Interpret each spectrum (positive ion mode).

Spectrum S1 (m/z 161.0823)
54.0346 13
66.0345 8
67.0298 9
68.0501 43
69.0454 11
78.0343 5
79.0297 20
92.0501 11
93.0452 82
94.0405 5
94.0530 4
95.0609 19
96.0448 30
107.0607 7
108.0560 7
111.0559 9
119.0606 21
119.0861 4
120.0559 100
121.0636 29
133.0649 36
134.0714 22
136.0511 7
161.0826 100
Ion formula C8H9N4+; adduct and structure open. Retention 0.1 min.
Fragment ions: 161.0826 C8H9N4+ (precursor) | 134.0714 C7H8N3+ loss of HCN | 121.0636 C6H7N3+• | 120.0559 C6H6N3+ loss of C2H3N | 119.0606 C7H7N2+ loss of CH2N2 | 108.0560 C5H6N3+ loss of C3H3N | 107.0607 C6H7N2+ loss of C2H2N2 | 95.0609 C5H7N2+ loss of C3H2N2 | 94.0405 C4H4N3+ loss of C4H5N | 93.0452 C5H5N2+ loss of C3H4N2 | 92.0501 C6H6N+ loss of C2H3N3 | 79.0297 C4H3N2+ loss of C4H6N2 | 78.0343 C5H4N+ loss of C3H5N3 | 69.0454 C3H5N2+ loss of C5H4N2 | 68.0501 C4H6N+ loss of C4H3N3 | 67.0298 C3H3N2+ loss of C5H6N2 | 66.0345 C4H4N+ loss of C4H5N3 | 54.0346 C3H4N+

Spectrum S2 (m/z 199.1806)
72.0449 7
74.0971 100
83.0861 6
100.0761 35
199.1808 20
Likely formula C11H22N2O ([M+H]+, ion C11H23N2O+). Class: Organic carbonic acids and derivatives. Retention 0.1 min.
Fragment ions: 199.1808 C11H23N2O+ (precursor) | 100.0761 C5H10NO+ loss of C6H13N | 83.0861 C6H11+ | 74.0971 C4H12N+ | 72.0449 C3H6NO+
Ranked candidates for C11H22N2O [M+H]+: 3-cyclohexyl-1,1-diethylurea, CCN(CC)C(=O)NC1CCCCC1, p=0.20 | none of these, p=0.80

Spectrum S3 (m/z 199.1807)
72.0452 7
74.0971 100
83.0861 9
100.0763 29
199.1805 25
Likely formula C11H22N2O ([M+H]+, ion C11H23N2O+). Retention 0.2 min.
Fragment ions: 199.1805 C11H23N2O+ (precursor) | 100.0763 C5H10NO+ loss of C6H13N | 83.0861 C6H11+ | 74.0971 C4H12N+ | 72.0452 C3H6NO+
Ranked candidates for C11H22N2O [M+H]+: 3-cyclohexyl-1,1-diethylurea, CCN(CC)C(=O)NC1CCCCC1, p=0.20 | none of these, p=0.80

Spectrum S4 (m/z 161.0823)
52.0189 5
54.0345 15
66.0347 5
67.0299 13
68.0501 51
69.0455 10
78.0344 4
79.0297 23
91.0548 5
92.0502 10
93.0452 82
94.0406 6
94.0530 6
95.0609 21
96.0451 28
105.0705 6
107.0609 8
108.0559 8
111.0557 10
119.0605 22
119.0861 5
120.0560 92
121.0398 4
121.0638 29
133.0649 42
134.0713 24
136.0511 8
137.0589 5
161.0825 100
Ion formula C8H9N4+; adduct and structure open. Retention 0.3 min.
Fragment ions: 161.0825 C8H9N4+ (precursor) | 134.0713 C7H8N3+ loss of HCN | 121.0638 C6H7N3+• | 120.0560 C6H6N3+ loss of C2H3N | 119.0605 C7H7N2+ loss of CH2N2 | 108.0559 C5H6N3+ loss of C3H3N | 107.0609 C6H7N2+ loss of C2H2N2 | 95.0609 C5H7N2+ loss of C3H2N2 | 94.0406 C4H4N3+ loss of C4H5N | 93.0452 C5H5N2+ loss of C3H4N2 | 92.0502 C6H6N+ loss of C2H3N3 | 79.0297 C4H3N2+ loss of C4H6N2 | 78.0344 C5H4N+ loss of C3H5N3 | 69.0455 C3H5N2+ loss of C5H4N2 | 68.0501 C4H6N+ loss of C4H3N3 | 67.0299 C3H3N2+ loss of C5H6N2 | 66.0347 C4H4N+ loss of C4H5N3 | 54.0345 C3H4N+ | 52.0189 C3H2N+

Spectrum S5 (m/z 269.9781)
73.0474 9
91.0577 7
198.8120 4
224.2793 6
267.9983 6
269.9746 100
Unknown. Retention 0.3 min.

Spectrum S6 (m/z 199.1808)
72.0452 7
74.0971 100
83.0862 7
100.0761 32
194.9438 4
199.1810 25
Likely formula C11H22N2O ([M+H]+, ion C11H23N2O+). Class: Organic carbonic acids and derivatives. Retention 0.4 min.
Fragment ions: 199.1810 C11H23N2O+ (precursor) | 100.0761 C5H10NO+ loss of C6H13N | 83.0862 C6H11+ | 74.0971 C4H12N+ | 72.0452 C3H6NO+
Ranked candidates for C11H22N2O [M+H]+: 3-cyclohexyl-1,1-diethylurea, CCN(CC)C(=O)NC1CCCCC1, p=0.20 | none of these, p=0.80

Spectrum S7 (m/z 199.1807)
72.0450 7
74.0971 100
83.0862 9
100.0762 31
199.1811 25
Likely formula C11H22N2O ([M+H]+, ion C11H23N2O+). Class: Organic carbonic acids and derivatives. Retention 0.5 min.
Fragment ions: 199.1811 C11H23N2O+ (precursor) | 100.0762 C5H10NO+ loss of C6H13N | 83.0862 C6H11+ | 74.0971 C4H12N+ | 72.0450 C3H6NO+
Ranked candidates for C11H22N2O [M+H]+: 3-cyclohexyl-1,1-diethylurea, CCN(CC)C(=O)NC1CCCCC1, p=0.20 | none of these, p=0.80

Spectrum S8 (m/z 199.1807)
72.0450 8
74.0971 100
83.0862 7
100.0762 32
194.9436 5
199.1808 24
Likely formula C11H22N2O ([M+H]+, ion C11H23N2O+). Class: Organic carbonic acids and derivatives. Retention 0.6 min.
Fragment ions: 199.1808 C11H23N2O+ (precursor) | 100.0762 C5H10NO+ loss of C6H13N | 83.0862 C6H11+ | 74.0971 C4H12N+ | 72.0450 C3H6NO+
Ranked candidates for C11H22N2O [M+H]+: 3-cyclohexyl-1,1-diethylurea, CCN(CC)C(=O)NC1CCCCC1, p=0.20 | none of these, p=0.80

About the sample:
MS platform: Q Exactive HF
Preparation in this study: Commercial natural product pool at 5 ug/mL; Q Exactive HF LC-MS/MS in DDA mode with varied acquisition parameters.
Material: commercial natural products pool
Method: DDA, monoisotopic selection on
Dose: 5 ug/mL
Project: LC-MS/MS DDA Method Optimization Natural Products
Keywords: Natural compounds, Parameters, DDA
